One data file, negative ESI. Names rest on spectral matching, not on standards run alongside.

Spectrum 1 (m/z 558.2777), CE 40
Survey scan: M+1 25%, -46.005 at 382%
74.0235 13.9 C2H4NO2-; 127.0510 20.4 C5H7N2O2-; 128.0342 51.9 C5H6NO3-; 171.0772 17.4 C7H11N2O3-; 180.1030 22.3; 197.1289 14.6 C10H17N2O2-; 241.1192 20.3; 514.2485 19.6 C22H36N5O9- (loss of C2H4O); 540.2637 26.3 C24H38N5O9- (loss of H2O); 558.2717 100.0 C24H40N5O10- (precursor)
Which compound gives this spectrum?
Composition C24H40N5O10-; not identified further. Likely class: Polypeptides. This ion alone may not settle the call. RT = 233 s

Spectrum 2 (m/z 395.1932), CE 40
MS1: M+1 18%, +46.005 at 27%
114.0548 5.6 C5H8NO2-; 124.0386 10.5 C6H6NO2-; 127.0498 12.0 C5H7N2O2-; 130.0856 12.2 C6H12NO2-; 167.0439 8.3 C7H7N2O3-; 183.1480 10.7 C10H19N2O-; 197.1277 10.8 C10H17N2O2-; 227.1392 37.6 C11H19N2O3-; 264.1000 6.6 C17H14NO2-; 395.1921 100.0 C18H27N4O6- (precursor)
Which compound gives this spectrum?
Composition C18H27N4O6-; not identified further. Likely class: Polypeptides. RT = 233 s

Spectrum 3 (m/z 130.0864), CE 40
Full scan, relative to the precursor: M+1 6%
84.0803 0.6 C5H10N- (loss of CH2O2); 85.0646 0.5 C5H9O- (loss of CH3NO); 88.0391 3.1 C3H6NO2- (loss of C3H6); 130.0860 100.0 C6H12NO2- (precursor)
Identity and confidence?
Composition C6H12NO2-; not identified further. Likely class: Carboxylic acids and derivatives. Possibly formed in the source. RT = 233 s

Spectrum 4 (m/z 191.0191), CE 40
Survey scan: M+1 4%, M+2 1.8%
57.0334 4.7 C3H5O-; 67.0178 2.3; 85.0283 24.5 C4H5O2-; 87.0075 41.4 C3H3O3-; 111.0074 100.0 C5H3O3- (loss of CH4O4); 129.0182 6.6 C5H5O4- (loss of CH2O3); 173.0087 2.7 C6H5O6- (loss of H2O); 191.0184 22.2 C6H7O7- (precursor)
Best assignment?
[M-H]-, C6H8O7, O=C(O)CC(O)(CC(=O)O)C(=O)O, Citric acid [level 2]. Belongs to Organic acids and derivatives / Carboxylic acids and derivatives. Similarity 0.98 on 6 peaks. RT = 233 s

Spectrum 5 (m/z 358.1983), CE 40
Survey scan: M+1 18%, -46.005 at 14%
74.0238 22.2 C2H4NO2-; 129.1018 16.2 C6H13N2O-; 130.0861 96.2 C6H12NO2-; 155.1183 21.5 C8H15N2O-; 183.1489 100.0 C10H19N2O-; 214.1917 31.7 C11H24N3O-; 227.1382 31.4 C11H19N2O3-; 242.1868 23.3; 328.1894 14.0; 340.1899 21.6
Best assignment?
Composition C16H28N3O6-; not identified further. RT = 233 s
